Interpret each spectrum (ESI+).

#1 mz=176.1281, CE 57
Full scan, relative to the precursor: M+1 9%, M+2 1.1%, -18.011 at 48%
strong (>30%): 62.0243 [CH4NO2+] 55.0548 [C4H7+]
medium (5-30%): 97.1016 [C7H13+] 69.0705 [C5H9+] 59.0498 [C3H7O+]
weak (<5%): 115.1121
Assignment: Ion formula C8H18NO3+; adduct and structure open. Likely class: Carboxylic acids and derivatives. (p = 1.00). RT 0.4 min.

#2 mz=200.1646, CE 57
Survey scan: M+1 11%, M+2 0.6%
strong (>30%): 200.1646 [precursor] 55.0548 [C4H7+] 97.1015 [C7H13+] 104.0709 [C4H10NO2+]
medium (5-30%): 62.0242 [CH4NO2+] 69.0704 [C5H9+] 86.0605 [C4H8NO+] 115.1120 [C7H15O+]
weak (<5%): 59.0497 53.0392
Assignment: Tentative composition C11H22NO2+. (p = 0.85). RT 0.4 min.

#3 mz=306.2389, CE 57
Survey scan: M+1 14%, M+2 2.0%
strong (>30%): 176.1282 [C8H18NO3+] 62.0242 [CH4NO2+] 158.1177 [C8H16NO2+]
medium (5-30%): 97.1016 [C7H13+] 55.0548 [C4H7+] 200.1649 [C11H22NO2+] 261.1821 [C12H25N2O4+] 115.1122 [C7H15O+]
weak (<5%): 69.0704 [C5H9+] 104.0711 [C4H10NO2+] 228.8510
Assignment: Ion C14H32N3O4+, likely [M+NH4]+ of C14H28N2O4; structure open. Likely class: Carboxylic acids and derivatives. (p = 0.70). RT 0.4 min.

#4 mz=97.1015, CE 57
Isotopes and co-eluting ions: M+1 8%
strong (>30%): 55.0548 [C4H7+]
medium (5-30%): 69.0705 [C5H9+]
weak (<5%): 53.0393 [C4H5+] 97.1015 [precursor]
Assignment: Ion formula C7H13+; adduct and structure open. (p = 0.99). RT 0.4 min.

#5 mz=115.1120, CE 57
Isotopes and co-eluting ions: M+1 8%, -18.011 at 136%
strong (>30%): 55.0549 [C4H7+] 59.0497 [C3H7O+]
medium (5-30%): 69.0704 [C5H9+]
weak (<5%): 53.0392 [C4H5+] 97.1014 [C7H13+] 70.0658 73.0655 96.9910
Assignment: Ion formula C7H15O+; adduct and structure open. Likely class: Organooxygen compounds. (p = 1.00). RT 0.4 min.

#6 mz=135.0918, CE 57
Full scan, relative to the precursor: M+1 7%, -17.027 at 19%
strong (>30%): 135.0918 [precursor]
medium (5-30%): 66.0344 [C4H4N+] 125.0711
weak (<5%): 80.0499 [C5H6N+] 111.0555 120.0683 [C7H8N2+•] 107.0607 [C6H7N2+] 93.0450 [C5H5N2+] 93.0577 119.0606 [C7H7N2+] 133.0761 67.0546 [C5H7+]
Assignment: Ion formula C8H11N2+; adduct and structure open. (p = 0.98). RT 1.4 min.

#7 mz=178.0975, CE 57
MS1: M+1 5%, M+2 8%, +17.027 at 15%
strong (>30%): 160.0871 [C9H10N3+]
medium (5-30%): 178.0976 [precursor] 105.0452 [C6H5N2+] 150.0665 [C7H8N3O+] 132.0560 [C7H6N3+]
weak (<5%): 133.0636 78.0342 88.0219 118.0402 158.0715
Assignment: Ion C9H12N3O+, likely [M+H]+ of C9H11N3O; structure open. (p = 0.99). RT 1.6 min.
Possible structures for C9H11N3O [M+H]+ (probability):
OCCCc1ncnc2[nH]ccc12 (in silico) (0.16)
something else (0.84)

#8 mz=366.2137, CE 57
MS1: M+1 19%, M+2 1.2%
strong (>30%): 110.0715 [C5H8N3+] 251.1503 [C12H19N4O2+] 166.0612 [C7H8N3O2+]
medium (5-30%): 83.0608 [C4H7N2+] 234.1237 [C12H16N3O2+] 366.2137 [precursor] 93.0451 [C5H5N2+] 86.0969 [C5H12N+] 223.1555 [C11H19N4O+] 178.1337 [C10H16N3+] 95.0608 [C5H7N2+] 253.1293 [C11H17N4O3+] 235.1192 [C11H15N4O2+] 56.0501 [C3H6N+]
Assignment: Ion C17H28N5O4+, likely [M+H]+ of C17H27N5O4; structure open. (p = 0.95). RT 2.7 min.
Possible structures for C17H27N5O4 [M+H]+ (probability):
CC(C)CC(N)C(=O)NC(Cc1cnc[nH]1)C(=O)N1CCCC1C(=O)O (0.47)
CCC(C)C(N)C(=O)NC(Cc1cnc[nH]1)C(=O)N1CCCC1C(=O)O (0.11)
something else (0.42)

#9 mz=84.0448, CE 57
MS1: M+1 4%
strong (>30%): 84.0449 [precursor] 56.0501 [C3H6N+]
Assignment: Ion formula C4H6NO+; adduct and structure open. (p = 0.95). RT 2.8 min.

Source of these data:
Acquired on: Thermo Q Exactive HF hybrid Orbitrap
Material: bacterial growth medium
Medium: Brain Heart Infusion
Dose: 20 µM
Treatment: Carisoprodol
Run type: medium control
Title: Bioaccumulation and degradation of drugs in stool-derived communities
